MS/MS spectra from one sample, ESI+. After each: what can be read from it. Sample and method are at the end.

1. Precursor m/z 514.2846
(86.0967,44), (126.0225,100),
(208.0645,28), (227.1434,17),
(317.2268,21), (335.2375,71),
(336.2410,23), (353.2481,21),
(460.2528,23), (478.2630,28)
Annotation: Ion C26H44NO7S+, likely [M+H]+ of C26H43NO7S; structure open. Likely class: Steroids and steroid derivatives. Confidence 0.78. Retention 175 s.
Assigned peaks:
478.2630 C26H40NO5S+
460.2528 C26H38NO4S+
353.2481 C24H33O2+
335.2375 C24H31O+
317.2268 C24H29+
227.1434 C16H19O+
208.0645 C7H14NO4S+
126.0225 C2H8NO3S+
86.0967 C5H12N+
Structure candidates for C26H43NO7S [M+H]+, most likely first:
7-oxo-taurodeoxycholate, CC(CCC(=O)NCCS(=O)(=O)O)C1CCC2C3C(=O)CC4CC(O)CCC4(C)C3CC(O)C12C (0.11)
CC(CCC(=O)NCCS(=O)(=O)O)C1CCC2C3C(=O)C(O)C4CC(O)CCC4(C)C3CCC12C (in silico) (0.06)
something else (0.83)

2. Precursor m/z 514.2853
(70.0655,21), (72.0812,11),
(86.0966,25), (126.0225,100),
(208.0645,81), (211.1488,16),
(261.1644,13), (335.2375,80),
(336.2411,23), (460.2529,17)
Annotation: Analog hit: a known compound | CC(CCC(=O)NCCS(=O)(=O)O)C1C(O)CC2C3C(O)CC4CC(O)CCC4(C)C3CCC21C | [M+H]+ | delta -2.0157 | -H2. Formula C26H43NO7S, [M+H]+. The formula is firmer than the structure. Retention 154 s.
Assigned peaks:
460.2529 C26H38NO4S+
335.2375 C24H31O+
261.1644 C20H21+
211.1488 C16H19+
208.0645 C7H14NO4S+
126.0225 C2H8NO3S+

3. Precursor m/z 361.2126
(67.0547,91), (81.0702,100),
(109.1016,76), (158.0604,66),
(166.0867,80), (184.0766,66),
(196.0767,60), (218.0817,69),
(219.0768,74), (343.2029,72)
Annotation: Level 4: C20H28N2O4 | [M+H]+. Retention 177 s.
Assigned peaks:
343.2029 C20H27N2O3+
219.0768 C11H11N2O3+
218.0817 C12H12NO3+
196.0767 C13H10NO+
184.0766 C12H10NO+
166.0867 C9H12NO2+
158.0604 C10H8NO+
109.1016 C8H13+
81.0702 C6H9+
67.0547 C5H7+

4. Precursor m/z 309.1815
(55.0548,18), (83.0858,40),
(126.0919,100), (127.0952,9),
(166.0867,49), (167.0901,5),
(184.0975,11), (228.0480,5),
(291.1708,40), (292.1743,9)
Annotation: C16H25N2O4+ fits the precursor and fragments; [M+H]+ of C16H24N2O4. Structure not assigned. Retention 163 s.
Assigned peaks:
291.1708 C16H23N2O3+
184.0975 C9H14NO3+
166.0867 C9H12NO2+
126.0919 C7H12NO+
83.0858 C6H11+
55.0548 C4H7+

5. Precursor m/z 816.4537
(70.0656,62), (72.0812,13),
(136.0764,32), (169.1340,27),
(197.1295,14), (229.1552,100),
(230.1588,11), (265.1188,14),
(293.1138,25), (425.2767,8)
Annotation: Ion C40H62N7O11+, likely [M+H]+ of C40H61N7O11; structure open. Likely class: Carboxylic acids and derivatives. Confidence 0.91. Retention 177 s.
Assigned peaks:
293.1138 C14H17N2O5+
265.1188 C13H17N2O4+
229.1552 C11H21N2O3+
197.1295 C10H17N2O2+
169.1340 C9H17N2O+
136.0764 C8H10NO+
72.0812 C4H10N+
70.0656 C4H8N+

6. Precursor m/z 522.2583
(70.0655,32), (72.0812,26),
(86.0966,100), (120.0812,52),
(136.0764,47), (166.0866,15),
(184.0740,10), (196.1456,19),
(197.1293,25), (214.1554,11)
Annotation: Ion C24H36N5O8+, likely [M+H]+ of C24H35N5O8; structure open. Likely class: Polypeptides. Confidence 0.92. Retention 151 s.
Assigned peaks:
214.1554 C10H20N3O2+
197.1293 C10H17N2O2+
196.1456 C10H18N3O+
166.0866 C9H12NO2+
136.0764 C8H10NO+
120.0812 C8H10N+
86.0966 C5H12N+
72.0812 C4H10N+
70.0655 C4H8N+
Structure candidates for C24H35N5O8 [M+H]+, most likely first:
CC(C)CC(NC(=O)C(N)CCC(N)=O)C(=O)NC(CC(=O)O)C(=O)NC(Cc1ccccc1)C(=O)O (in silico) (0.15)
CCC(C)C(NC(=O)C(N)CCC(N)=O)C(=O)NC(CC(=O)O)C(=O)NC(Cc1ccccc1)C(=O)O (in silico) (0.05)
something else (0.80)

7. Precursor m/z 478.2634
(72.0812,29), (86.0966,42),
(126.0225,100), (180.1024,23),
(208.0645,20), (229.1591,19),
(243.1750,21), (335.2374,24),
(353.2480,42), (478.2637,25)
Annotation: The ion is C26H40NO5S+. Likely class: Steroids and steroid derivatives. May be an in-source fragment. Confidence 0.97. Retention 173 s.
Assigned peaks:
478.2637 precursor
353.2480 C24H33O2+
335.2374 C24H31O+
243.1750 C17H23O+
229.1591 C16H21O+
208.0645 C7H14NO4S+
180.1024 C10H14NO2+
126.0225 C2H8NO3S+
86.0966 C5H12N+
72.0812 C4H10N+

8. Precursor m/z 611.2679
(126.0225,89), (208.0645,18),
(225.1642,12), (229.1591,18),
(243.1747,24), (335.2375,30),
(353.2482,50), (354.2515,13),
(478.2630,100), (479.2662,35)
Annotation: Ion C26H47N2O10S2+, likely [M+NH4]+ of C26H43NO10S2; structure open. Likely class: Steroids and steroid derivatives. Confidence 0.96. Retention 172 s.
Assigned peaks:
243.1747 C17H23O+
229.1591 C16H21O+
225.1642 C17H21+
208.0645 C7H14NO4S+
126.0225 C2H8NO3S+
Structure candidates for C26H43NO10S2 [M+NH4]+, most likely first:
Taurocholenate sulfate, CC(C=CC(=O)NCCS(=O)(=O)O)C1CCC2C3C(O)CC4CC(OS(=O)(=O)O)CCC4(C)C3CC(O)C12C (0.10)
CC(CCC(=O)NCCS(=O)(=O)O)C1CCC2C3C(OS(=O)(=O)O)CC4CC(=O)CCC4(C)C3CC(O)C12C (in silico) (0.07)
CC(CCC(=O)NCCS(=O)(=O)O)C1CCC2C3C(O)CC4CC(=O)CCC4(C)C3CC(OS(=O)(=O)O)C12C (in silico) (0.04)
something else (0.79)

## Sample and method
Organism or sample type: Mus musculus
Mass spectrometer: Q-Exactive
Preparation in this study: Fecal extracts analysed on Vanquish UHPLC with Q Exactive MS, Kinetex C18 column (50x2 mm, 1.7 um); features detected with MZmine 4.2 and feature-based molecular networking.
Material: feces
Genotype: Apoe knockout
Title: ApoEKO IHC mousegut
Accession: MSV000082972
